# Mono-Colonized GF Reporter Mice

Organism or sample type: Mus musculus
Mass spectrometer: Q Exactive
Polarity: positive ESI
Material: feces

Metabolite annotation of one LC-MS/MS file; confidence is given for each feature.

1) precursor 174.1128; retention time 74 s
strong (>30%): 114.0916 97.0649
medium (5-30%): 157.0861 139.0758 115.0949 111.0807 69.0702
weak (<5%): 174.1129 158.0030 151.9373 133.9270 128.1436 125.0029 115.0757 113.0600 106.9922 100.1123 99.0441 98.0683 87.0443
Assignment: Composition C8H16NO3+; not identified further.
Peak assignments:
- 69.0702: C5H9+
- 97.0649: C6H9O+ (C2H7NO2 lost)
- 111.0807: C7H11O+ (CH5NO2 lost)
- 114.0916: C6H12NO+ (C2H4O2 lost)
- 139.0758: C8H11O2+ (H2O + NH3 lost)
- 157.0861: C8H13O3+ (NH3 lost)
- 174.1129: C8H16NO3+ precursor

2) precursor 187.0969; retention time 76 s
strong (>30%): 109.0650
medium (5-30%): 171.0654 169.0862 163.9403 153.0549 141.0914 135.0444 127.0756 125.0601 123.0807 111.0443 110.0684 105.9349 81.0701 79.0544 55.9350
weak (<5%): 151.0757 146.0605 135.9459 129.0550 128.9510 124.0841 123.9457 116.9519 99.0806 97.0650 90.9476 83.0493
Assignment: Composition C9H15O4+; not identified further.
Peak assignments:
- 79.0544: C6H7+
- 81.0701: C6H9+
- 109.0650: C7H9O+ (C2H6O3 lost)
- 111.0443: C6H7O2+ (C3H8O2 lost)
- 125.0601: C7H9O2+ (C2H6O2 lost)
- 127.0756: C7H11O2+ (C2H4O2 lost)
- 135.0444: C8H7O2+ (CH8O2 lost)
- 141.0914: C8H13O2+ (CH2O2 lost)
- 153.0549: C8H9O3+ (CH6O lost)
- 169.0862: C9H13O3+ (H2O lost)
- 171.0654: C8H11O4+ (CH4 lost)

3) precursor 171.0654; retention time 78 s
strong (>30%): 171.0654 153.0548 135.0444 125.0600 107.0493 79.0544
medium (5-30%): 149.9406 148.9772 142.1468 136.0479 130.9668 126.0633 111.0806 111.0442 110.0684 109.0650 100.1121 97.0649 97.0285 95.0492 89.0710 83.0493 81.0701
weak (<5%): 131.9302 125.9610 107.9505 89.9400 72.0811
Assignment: Best ion formula, uncertain: C8H11O4+. May be an in-source fragment of 2.
Peak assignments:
- 79.0544: C6H7+ (C2H4O4 lost)
- 81.0701: C6H9+ (C2H2O4 lost)
- 83.0493: C5H7O+ (C3H4O3 lost)
- 95.0492: C6H7O+ (C2H4O3 lost)
- 97.0285: C5H5O2+ (C3H6O2 lost)
- 97.0649: C6H9O+ (C2H2O3 lost)
- 107.0493: C7H7O+ (CH2O2 + H2O lost)
- 109.0650: C7H9O+ (CH2O3 lost)
- 111.0442: C6H7O2+ (C2H4O2 lost)
- 125.0600: C7H9O2+ (CH2O2 lost)
- 135.0444: C8H7O2+ (2 H2O lost)
- 153.0548: C8H9O3+ (H2O lost)
- 171.0654: C8H11O4+ precursor

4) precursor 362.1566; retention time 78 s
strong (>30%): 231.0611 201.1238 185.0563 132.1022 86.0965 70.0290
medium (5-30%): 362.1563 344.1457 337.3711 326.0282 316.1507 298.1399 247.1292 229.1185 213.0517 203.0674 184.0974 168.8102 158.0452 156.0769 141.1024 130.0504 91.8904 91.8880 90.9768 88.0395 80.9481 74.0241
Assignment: C14H24N3O8+; most likely C14H23N3O8 as [M+H]+. No structure assigned.
Possible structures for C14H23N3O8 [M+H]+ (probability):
- 0.12 Asp-Asp-Ile, CCC(C)C(NC(=O)C(CC(=O)O)NC(=O)C(N)CC(=O)O)C(=O)O
- 0.11 Asp-Asp-Leu, CC(C)CC(NC(=O)C(CC(=O)O)NC(=O)C(N)CC(=O)O)C(=O)O
- 0.77 something else
Peak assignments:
- 70.0290: C3H4NO+
- 74.0241: C2H4NO2+
- 86.0965: C5H12N+
- 88.0395: C3H6NO2+
- 130.0504: C5H8NO3+
- 132.1022: C6H14NO2+
- 141.1024: C7H13N2O+
- 156.0769: C6H10N3O2+
- 158.0452: C6H8NO4+
- 184.0974: C9H14NO3+
- 185.0563: C7H9N2O4+
- 201.1238: C9H17N2O3+
- 203.0674: C7H11N2O5+
- 213.0517: C8H9N2O5+
- 229.1185: C10H17N2O4+
- 231.0611: C8H11N2O6+
- 247.1292: C10H19N2O5+
- 298.1399: C13H20N3O5+ (CH2O2 + H2O lost)
- 316.1507: C13H22N3O6+ (CH2O2 lost)
- 344.1457: C14H22N3O7+ (H2O lost)
- 362.1563: C14H24N3O8+ precursor

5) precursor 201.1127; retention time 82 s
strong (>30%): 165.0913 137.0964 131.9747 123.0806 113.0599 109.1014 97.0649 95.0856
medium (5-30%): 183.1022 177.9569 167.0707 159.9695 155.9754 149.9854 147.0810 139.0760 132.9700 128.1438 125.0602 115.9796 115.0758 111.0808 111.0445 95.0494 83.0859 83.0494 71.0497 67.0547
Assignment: Composition C10H17O4+; not identified further.
Peak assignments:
- 67.0547: C5H7+
- 71.0497: C4H7O+
- 83.0494: C5H7O+
- 83.0859: C6H11+
- 95.0494: C6H7O+
- 95.0856: C7H11+
- 97.0649: C6H9O+
- 109.1014: C8H13+ (C2H4O4 lost)
- 111.0445: C6H7O2+ (C4H10O2 lost)
- 111.0808: C7H11O+ (C3H6O3 lost)
- 113.0599: C6H9O2+ (C4H8O2 lost)
- 115.0758: C6H11O2+ (C4H6O2 lost)
- 125.0602: C7H9O2+ (C3H8O2 lost)
- 137.0964: C9H13O+ (CH2O2 + H2O lost)
- 139.0760: C8H11O2+ (C2H6O2 lost)
- 147.0810: C10H11O+ (3 H2O lost)
- 165.0913: C10H13O2+ (2 H2O lost)
- 167.0707: C9H11O3+ (CH6O lost)
- 183.1022: C10H15O3+ (H2O lost)

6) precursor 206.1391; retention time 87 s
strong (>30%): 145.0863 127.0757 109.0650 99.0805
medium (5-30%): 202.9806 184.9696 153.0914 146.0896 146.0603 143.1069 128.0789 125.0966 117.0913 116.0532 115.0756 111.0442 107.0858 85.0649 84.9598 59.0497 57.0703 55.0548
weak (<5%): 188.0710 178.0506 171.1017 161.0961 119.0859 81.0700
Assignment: C9H20NO4+; most likely C9H16O4 as [M+NH4]+. No structure assigned.
Peak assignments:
- 55.0548: C4H7+
- 57.0703: C4H9+
- 59.0497: C3H7O+
- 81.0700: C6H9+
- 85.0649: C5H9O+
- 99.0805: C6H11O+
- 107.0858: C8H11+ (CH9NO4 lost)
- 109.0650: C7H9O+ (C2H11NO3 lost)
- 111.0442: C6H7O2+ (C3H13NO2 lost)
- 115.0756: C6H11O2+ (C3H9NO2 lost)
- 117.0913: C6H13O2+ (C3H7NO2 lost)
- 125.0966: C8H13O+ (CH7NO3 lost)
- 127.0757: C7H11O2+ (C2H9NO2 lost)
- 143.1069: C8H15O2+ (CH5NO2 lost)
- 145.0863: C7H13O3+ (C2H7NO lost)
- 153.0914: C9H13O2+ (2 H2O + NH3 lost)

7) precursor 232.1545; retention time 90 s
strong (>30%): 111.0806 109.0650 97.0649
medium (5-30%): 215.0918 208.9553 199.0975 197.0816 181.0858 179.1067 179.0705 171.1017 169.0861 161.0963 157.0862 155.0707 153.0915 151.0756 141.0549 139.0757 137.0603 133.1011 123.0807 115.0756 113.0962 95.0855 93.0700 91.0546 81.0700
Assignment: C11H22NO4+; most likely C11H18O4 as [M+NH4]+. No structure assigned.
Peak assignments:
- 81.0700: C6H9+
- 91.0546: C7H7+
- 93.0700: C7H9+
- 95.0855: C7H11+
- 97.0649: C6H9O+
- 109.0650: C7H9O+
- 111.0806: C7H11O+
- 113.0962: C7H13O+
- 115.0756: C6H11O2+
- 133.1011: C10H13+ (CH9NO4 lost)
- 137.0603: C8H9O2+ (C3H13NO2 lost)
- 139.0757: C8H11O2+ (C3H11NO2 lost)
- 151.0756: C9H11O2+ (C2H11NO2 lost)
- 153.0915: C9H13O2+ (C2H9NO2 lost)
- 155.0707: C8H11O3+ (C3H11NO lost)
- 157.0862: C8H13O3+ (C3H9NO lost)
- 161.0963: C11H13O+ (H9NO3 lost)
- 169.0861: C9H13O3+ (C2H9NO lost)
- 171.1017: C9H15O3+ (C2H7NO lost)
- 179.1067: C11H15O2+ (2 H2O + NH3 lost)

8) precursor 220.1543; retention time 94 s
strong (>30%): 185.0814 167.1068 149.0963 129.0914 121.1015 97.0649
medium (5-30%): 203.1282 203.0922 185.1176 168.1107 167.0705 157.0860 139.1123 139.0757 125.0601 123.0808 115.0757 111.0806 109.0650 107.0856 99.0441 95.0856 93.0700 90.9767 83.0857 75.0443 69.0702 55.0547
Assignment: C10H22NO4+; most likely C10H18O4 as [M+NH4]+. No structure assigned.
Peak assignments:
- 55.0547: C4H7+
- 69.0702: C5H9+
- 75.0443: C3H7O2+
- 83.0857: C6H11+
- 93.0700: C7H9+
- 95.0856: C7H11+
- 97.0649: C6H9O+
- 99.0441: C5H7O2+
- 107.0856: C8H11+
- 109.0650: C7H9O+
- 111.0806: C7H11O+
- 115.0757: C6H11O2+
- 125.0601: C7H9O2+ (C3H13NO2 lost)
- 129.0914: C7H13O2+ (C3H9NO2 lost)
- 139.0757: C8H11O2+ (C2H11NO2 lost)
- 139.1123: C9H15O+ (CH7NO3 lost)
- 149.0963: C10H13O+ (H9NO3 lost)
- 157.0860: C8H13O3+ (C2H9NO lost)
- 167.1068: C10H15O2+ (2 H2O + NH3 lost)
- 185.1176: C10H17O3+ (H2O + NH3 lost)
- 203.1282: C10H19O4+ (NH3 lost)

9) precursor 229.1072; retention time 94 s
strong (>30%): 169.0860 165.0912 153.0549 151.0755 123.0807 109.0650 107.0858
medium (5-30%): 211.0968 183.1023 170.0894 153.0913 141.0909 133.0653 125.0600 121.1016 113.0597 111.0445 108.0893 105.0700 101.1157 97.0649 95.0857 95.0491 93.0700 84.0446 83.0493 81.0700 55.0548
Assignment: C11H17O5+; most likely C11H16O5 as [M+H]+. No structure assigned.
Peak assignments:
- 55.0548: C4H7+
- 81.0700: C6H9+
- 83.0493: C5H7O+
- 93.0700: C7H9+
- 95.0491: C6H7O+
- 95.0857: C7H11+
- 97.0649: C6H9O+
- 105.0700: C8H9+
- 107.0858: C8H11+
- 109.0650: C7H9O+
- 111.0445: C6H7O2+
- 113.0597: C6H9O2+
- 125.0600: C7H9O2+
- 133.0653: C9H9O+ (C2H8O4 lost)
- 141.0909: C8H13O2+ (C3H4O3 lost)
- 151.0755: C9H11O2+ (C2H6O3 lost)
- 153.0549: C8H9O3+ (C3H8O2 lost)
- 153.0913: C9H13O2+ (C2H4O3 lost)
- 165.0912: C10H13O2+ (CH2O2 + H2O lost)
- 169.0860: C9H13O3+ (C2H4O2 lost)
- 183.1023: C10H15O3+ (CH2O2 lost)
- 211.0968: C11H15O4+ (H2O lost)

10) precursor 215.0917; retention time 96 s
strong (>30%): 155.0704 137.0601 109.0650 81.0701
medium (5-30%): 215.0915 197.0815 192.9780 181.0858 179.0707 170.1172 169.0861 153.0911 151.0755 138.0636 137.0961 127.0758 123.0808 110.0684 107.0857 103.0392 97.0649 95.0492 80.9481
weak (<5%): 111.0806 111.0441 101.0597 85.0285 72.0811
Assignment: C10H15O5+; most likely C10H14O5 as [M+H]+. No structure assigned.
Peak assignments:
- 81.0701: C6H9+
- 85.0285: C4H5O2+
- 95.0492: C6H7O+
- 97.0649: C6H9O+
- 101.0597: C5H9O2+
- 103.0392: C4H7O3+
- 107.0857: C8H11+
- 109.0650: C7H9O+
- 111.0441: C6H7O2+
- 111.0806: C7H11O+
- 127.0758: C7H11O2+ (C3H4O3 lost)
- 137.0601: C8H9O2+ (C2H6O3 lost)
- 137.0961: C9H13O+ (CH2O4 lost)
- 151.0755: C9H11O2+ (CH2O2 + H2O lost)
- 153.0911: C9H13O2+ (CH2O3 lost)
- 155.0704: C8H11O3+ (C2H4O2 lost)
- 169.0861: C9H13O3+ (CH2O2 lost)
- 179.0707: C10H11O3+ (2 H2O lost)
- 197.0815: C10H13O4+ (H2O lost)
- 215.0915: C10H15O5+ precursor

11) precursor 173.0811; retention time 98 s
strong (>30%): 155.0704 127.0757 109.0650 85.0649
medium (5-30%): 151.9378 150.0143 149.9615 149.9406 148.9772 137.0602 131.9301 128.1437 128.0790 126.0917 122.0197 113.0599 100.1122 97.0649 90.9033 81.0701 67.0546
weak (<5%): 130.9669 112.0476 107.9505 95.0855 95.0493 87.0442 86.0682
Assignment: C8H13O4+; most likely C8H12O4 as [M+H]+. No structure assigned.
Peak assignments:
- 67.0546: C5H7+
- 81.0701: C6H9+ (C2H4O4 lost)
- 85.0649: C5H9O+ (C3H4O3 lost)
- 87.0442: C4H7O2+ (C4H6O2 lost)
- 95.0493: C6H7O+ (C2H6O3 lost)
- 97.0649: C6H9O+ (C2H4O3 lost)
- 109.0650: C7H9O+ (CH2O2 + H2O lost)
- 113.0599: C6H9O2+ (C2H4O2 lost)
- 127.0757: C7H11O2+ (CH2O2 lost)
- 137.0602: C8H9O2+ (2 H2O lost)
- 155.0704: C8H11O3+ (H2O lost)

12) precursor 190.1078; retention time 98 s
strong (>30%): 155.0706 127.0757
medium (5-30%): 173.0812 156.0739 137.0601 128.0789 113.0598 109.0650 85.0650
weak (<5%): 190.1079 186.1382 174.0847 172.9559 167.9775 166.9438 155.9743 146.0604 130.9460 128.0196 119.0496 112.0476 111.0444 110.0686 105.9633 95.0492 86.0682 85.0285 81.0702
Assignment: C8H16NO4+; most likely C8H12O4 as [M+NH4]+. No structure assigned.
Possible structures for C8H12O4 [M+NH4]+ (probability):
- 0.11 CC1(CCC(=O)O)CCC(=O)O1 (in silico)
- 0.08 2-(7-oxooxepan-2-yl)acetic acid, O=C(O)CC1CCCCC(=O)O1
- 0.04 CC1(C)OC(=O)CC1CC(=O)O
- 0.04 2-(3,3-dimethyl-5-oxooxolan-2-yl)acetic acid, CC1(C)CC(=O)OC1CC(=O)O
- 0.73 something else
Peak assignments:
- 85.0650: C5H9O+
- 109.0650: C7H9O+ (CH7NO3 lost)
- 113.0598: C6H9O2+ (C2H7NO2 lost)
- 127.0757: C7H11O2+ (CH5NO2 lost)
- 137.0601: C8H9O2+ (2 H2O + NH3 lost)
- 155.0706: C8H11O3+ (H2O + NH3 lost)
- 173.0812: C8H13O4+ (NH3 lost)
- 190.1079: C8H16NO4+ precursor

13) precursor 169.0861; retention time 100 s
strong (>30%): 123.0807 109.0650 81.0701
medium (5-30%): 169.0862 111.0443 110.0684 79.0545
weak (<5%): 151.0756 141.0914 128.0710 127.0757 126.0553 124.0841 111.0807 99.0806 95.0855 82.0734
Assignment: Level 3: related to the [M+H]+ ion of 4-hydroxy-3-methylbenzoic acid, Cc1cc(C(=O)O)ccc1O, with +CH4 (+16.0313 Da). That gives C9H12O3 ([M+H]+). The formula is firmer than the structure.
Peak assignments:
- 79.0545: C6H7+ (C3H6O3 lost)
- 81.0701: C6H9+ (C3H4O3 lost)
- 95.0855: C7H11+ (C2H2O3 lost)
- 109.0650: C7H9O+ (C2H4O2 lost)
- 111.0443: C6H7O2+ (C3H6O lost)
- 111.0807: C7H11O+ (C2H2O2 lost)
- 127.0757: C7H11O2+ (C2H2O lost)
- 141.0914: C8H13O2+ (CO lost)
- 151.0756: C9H11O2+ (H2O lost)
- 169.0862: C9H13O3+ precursor

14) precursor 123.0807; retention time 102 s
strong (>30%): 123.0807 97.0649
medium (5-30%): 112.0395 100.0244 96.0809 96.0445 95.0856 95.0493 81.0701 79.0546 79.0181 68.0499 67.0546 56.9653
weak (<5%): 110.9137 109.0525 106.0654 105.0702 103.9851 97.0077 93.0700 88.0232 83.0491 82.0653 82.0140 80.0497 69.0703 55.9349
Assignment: Composition C8H11O+; not identified further.
Peak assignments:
- 67.0546: C5H7+ (C3H4O lost)
- 69.0703: C5H9+ (C3H2O lost)
- 79.0181: C5H3O+ (C3H8 lost)
- 79.0546: C6H7+ (C2H4O lost)
- 81.0701: C6H9+ (C2H2O lost)
- 83.0491: C5H7O+ (C3H4 lost)
- 93.0700: C7H9+ (CH2O lost)
- 95.0493: C6H7O+ (C2H4 lost)
- 95.0856: C7H11+ (CO lost)
- 97.0649: C6H9O+ (C2H2 lost)
- 105.0702: C8H9+ (H2O lost)

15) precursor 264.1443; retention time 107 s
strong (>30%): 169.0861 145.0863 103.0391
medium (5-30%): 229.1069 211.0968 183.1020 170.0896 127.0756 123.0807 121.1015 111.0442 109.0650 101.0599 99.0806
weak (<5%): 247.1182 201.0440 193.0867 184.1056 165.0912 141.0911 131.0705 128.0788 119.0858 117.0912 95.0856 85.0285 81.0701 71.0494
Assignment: Composition C11H22NO6+; not identified further.
Peak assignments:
- 85.0285: C4H5O2+
- 95.0856: C7H11+
- 99.0806: C6H11O+
- 101.0599: C5H9O2+
- 103.0391: C4H7O3+
- 109.0650: C7H9O+
- 111.0442: C6H7O2+
- 127.0756: C7H11O2+
- 145.0863: C7H13O3+
- 169.0861: C9H13O3+ (C2H9NO3 lost)
- 183.1020: C10H15O3+ (CH7NO3 lost)
- 211.0968: C11H15O4+ (2 H2O + NH3 lost)
- 229.1069: C11H17O5+ (H2O + NH3 lost)
- 247.1182: C11H19O6+ (NH3 lost)

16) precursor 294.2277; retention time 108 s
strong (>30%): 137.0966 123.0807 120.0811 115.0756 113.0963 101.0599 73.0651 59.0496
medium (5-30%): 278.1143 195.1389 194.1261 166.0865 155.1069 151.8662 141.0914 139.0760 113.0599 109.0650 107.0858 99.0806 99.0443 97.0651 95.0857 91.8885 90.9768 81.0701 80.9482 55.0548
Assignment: Composition C14H32NO5+; not identified further.
Peak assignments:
- 55.0548: C4H7+
- 59.0496: C3H7O+
- 73.0651: C4H9O+
- 81.0701: C6H9+
- 95.0857: C7H11+
- 97.0651: C6H9O+
- 99.0443: C5H7O2+
- 99.0806: C6H11O+
- 101.0599: C5H9O2+
- 107.0858: C8H11+
- 109.0650: C7H9O+
- 113.0599: C6H9O2+
- 113.0963: C7H13O+
- 115.0756: C6H11O2+
- 137.0966: C9H13O+
- 139.0760: C8H11O2+
- 141.0914: C8H13O2+
- 155.1069: C9H15O2+
- 195.1389: C12H19O2+ (C2H13NO3 lost)

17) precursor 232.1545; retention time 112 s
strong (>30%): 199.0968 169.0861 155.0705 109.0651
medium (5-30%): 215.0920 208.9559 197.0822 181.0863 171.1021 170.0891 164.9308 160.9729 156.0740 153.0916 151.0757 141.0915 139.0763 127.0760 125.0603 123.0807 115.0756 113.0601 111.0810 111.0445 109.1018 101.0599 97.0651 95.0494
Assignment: C11H22NO4+; most likely C11H18O4 as [M+NH4]+. No structure assigned.
Peak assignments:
- 95.0494: C6H7O+
- 97.0651: C6H9O+
- 101.0599: C5H9O2+
- 109.0651: C7H9O+
- 109.1018: C8H13+
- 111.0445: C6H7O2+
- 111.0810: C7H11O+
- 113.0601: C6H9O2+
- 115.0756: C6H11O2+
- 125.0603: C7H9O2+
- 127.0760: C7H11O2+
- 139.0763: C8H11O2+ (C3H11NO2 lost)
- 141.0915: C8H13O2+ (C3H9NO2 lost)
- 151.0757: C9H11O2+ (C2H11NO2 lost)
- 153.0916: C9H13O2+ (C2H9NO2 lost)
- 155.0705: C8H11O3+ (C3H11NO lost)
- 169.0861: C9H13O3+ (C2H9NO lost)
- 171.1021: C9H15O3+ (C2H7NO lost)

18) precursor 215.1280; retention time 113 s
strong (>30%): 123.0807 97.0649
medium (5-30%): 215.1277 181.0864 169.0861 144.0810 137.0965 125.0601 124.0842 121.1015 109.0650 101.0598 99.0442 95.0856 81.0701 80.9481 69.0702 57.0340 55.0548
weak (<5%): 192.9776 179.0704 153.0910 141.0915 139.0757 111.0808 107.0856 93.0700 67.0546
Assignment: C11H19O4+; most likely C11H18O4 as [M+H]+. No structure assigned.
Peak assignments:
- 55.0548: C4H7+
- 57.0340: C3H5O+
- 67.0546: C5H7+
- 69.0702: C5H9+
- 81.0701: C6H9+
- 93.0700: C7H9+
- 95.0856: C7H11+
- 97.0649: C6H9O+
- 99.0442: C5H7O2+
- 101.0598: C5H9O2+
- 107.0856: C8H11+
- 109.0650: C7H9O+
- 111.0808: C7H11O+
- 125.0601: C7H9O2+ (C4H10O2 lost)
- 137.0965: C9H13O+ (C2H6O3 lost)
- 139.0757: C8H11O2+ (C3H8O2 lost)
- 141.0915: C8H13O2+ (C3H6O2 lost)
- 153.0910: C9H13O2+ (C2H6O2 lost)
- 169.0861: C9H13O3+ (C2H6O lost)
- 181.0864: C10H13O3+ (CH6O lost)
- 215.1277: C11H19O4+ precursor

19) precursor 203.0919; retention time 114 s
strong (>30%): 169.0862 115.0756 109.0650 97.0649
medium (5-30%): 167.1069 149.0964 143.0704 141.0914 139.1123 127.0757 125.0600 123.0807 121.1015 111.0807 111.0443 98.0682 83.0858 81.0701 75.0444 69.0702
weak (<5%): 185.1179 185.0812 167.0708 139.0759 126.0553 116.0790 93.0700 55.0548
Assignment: Composition C9H15O5+; not identified further. This ion alone may not settle the call.
Peak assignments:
- 69.0702: C5H9+
- 75.0444: C3H7O2+
- 81.0701: C6H9+
- 83.0858: C6H11+
- 93.0700: C7H9+
- 97.0649: C6H9O+
- 109.0650: C7H9O+ (C2H6O4 lost)
- 111.0443: C6H7O2+ (C3H8O3 lost)
- 111.0807: C7H11O+ (C2H4O4 lost)
- 115.0756: C6H11O2+ (C3H4O3 lost)
- 125.0600: C7H9O2+ (C2H6O3 lost)
- 127.0757: C7H11O2+ (C2H4O3 lost)
- 139.0759: C8H11O2+ (CH2O2 + H2O lost)
- 141.0914: C8H13O2+ (CH2O3 lost)
- 143.0704: C7H11O3+ (C2H4O2 lost)
- 167.0708: C9H11O3+ (2 H2O lost)

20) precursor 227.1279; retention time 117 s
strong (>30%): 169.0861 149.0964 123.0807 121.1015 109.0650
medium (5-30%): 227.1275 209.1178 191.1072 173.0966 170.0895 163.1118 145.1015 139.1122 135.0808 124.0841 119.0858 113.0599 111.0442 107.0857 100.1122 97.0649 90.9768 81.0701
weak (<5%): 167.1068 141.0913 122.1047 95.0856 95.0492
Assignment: Composition C12H19O4+; not identified further.
Peak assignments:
- 81.0701: C6H9+
- 95.0492: C6H7O+
- 97.0649: C6H9O+
- 107.0857: C8H11+
- 109.0650: C7H9O+
- 111.0442: C6H7O2+
- 113.0599: C6H9O2+
- 119.0858: C9H11+
- 135.0808: C9H11O+ (C3H8O3 lost)
- 139.1122: C9H15O+ (C3H4O3 lost)
- 145.1015: C11H13+ (CH6O4 lost)
- 149.0964: C10H13O+ (C2H6O3 lost)
- 163.1118: C11H15O+ (CH2O2 + H2O lost)
- 169.0861: C9H13O3+ (C3H6O lost)
- 173.0966: C12H13O+ (3 H2O lost)
- 191.1072: C12H15O2+ (2 H2O lost)
- 209.1178: C12H17O3+ (H2O lost)
- 227.1275: C12H19O4+ precursor

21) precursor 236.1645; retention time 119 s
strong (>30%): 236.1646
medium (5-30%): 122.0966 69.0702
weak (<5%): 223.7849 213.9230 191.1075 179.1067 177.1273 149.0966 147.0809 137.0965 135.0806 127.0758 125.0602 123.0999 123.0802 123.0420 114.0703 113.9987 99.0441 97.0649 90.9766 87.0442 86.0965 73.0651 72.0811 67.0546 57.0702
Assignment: Composition C14H22NO2+; not identified further.
Possible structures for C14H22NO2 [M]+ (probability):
- 0.13 6-(2,4,6-trimethylpyridin-1-ium-1-yl)hexanoic acid, Cc1cc(C)[n+](CCCCCC(=O)O)c(C)c1
- 0.06 CCc1ccc(C)[n+](CCCCCC(=O)O)c1 (in silico)
- 0.81 something else
Peak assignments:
- 57.0702: C4H9+
- 67.0546: C5H7+
- 69.0702: C5H9+
- 72.0811: C4H10N+
- 73.0651: C4H9O+
- 86.0965: C5H12N+
- 87.0442: C4H7O2+
- 97.0649: C6H9O+
- 99.0441: C5H7O2+
- 122.0966: C8H12N+
- 125.0602: C7H9O2+
- 127.0758: C7H11O2+
- 137.0965: C9H13O+ (C5H9NO lost)
- 147.0809: C10H11O+ (C4H11NO lost)
- 149.0966: C10H13O+ (C4H9NO lost)
- 177.1273: C12H17O+ (C2H5NO lost)
- 179.1067: C11H15O2+ (C3H7N lost)
- 191.1075: C12H15O2+ (C2H7N lost)
- 236.1646: C14H22NO2+ precursor

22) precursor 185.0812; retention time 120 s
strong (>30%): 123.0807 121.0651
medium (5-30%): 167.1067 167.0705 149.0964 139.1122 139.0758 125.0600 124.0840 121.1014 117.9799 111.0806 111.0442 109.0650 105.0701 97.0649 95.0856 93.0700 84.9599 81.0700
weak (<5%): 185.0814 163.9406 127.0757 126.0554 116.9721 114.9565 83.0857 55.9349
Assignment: Composition C9H13O4+; not identified further.
Peak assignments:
- 81.0700: C6H9+
- 83.0857: C6H11+
- 93.0700: C7H9+ (C2H4O4 lost)
- 95.0856: C7H11+ (C2H2O4 lost)
- 97.0649: C6H9O+ (C3H4O3 lost)
- 105.0701: C8H9+ (CH4O4 lost)
- 109.0650: C7H9O+ (C2H4O3 lost)
- 111.0442: C6H7O2+ (C3H6O2 lost)
- 111.0806: C7H11O+ (C2H2O3 lost)
- 121.0651: C8H9O+ (CH2O2 + H2O lost)
- 125.0600: C7H9O2+ (C2H4O2 lost)
- 127.0757: C7H11O2+ (C2H2O2 lost)
- 139.0758: C8H11O2+ (CH2O2 lost)
- 167.0705: C9H11O3+ (H2O lost)
- 185.0814: C9H13O4+ precursor
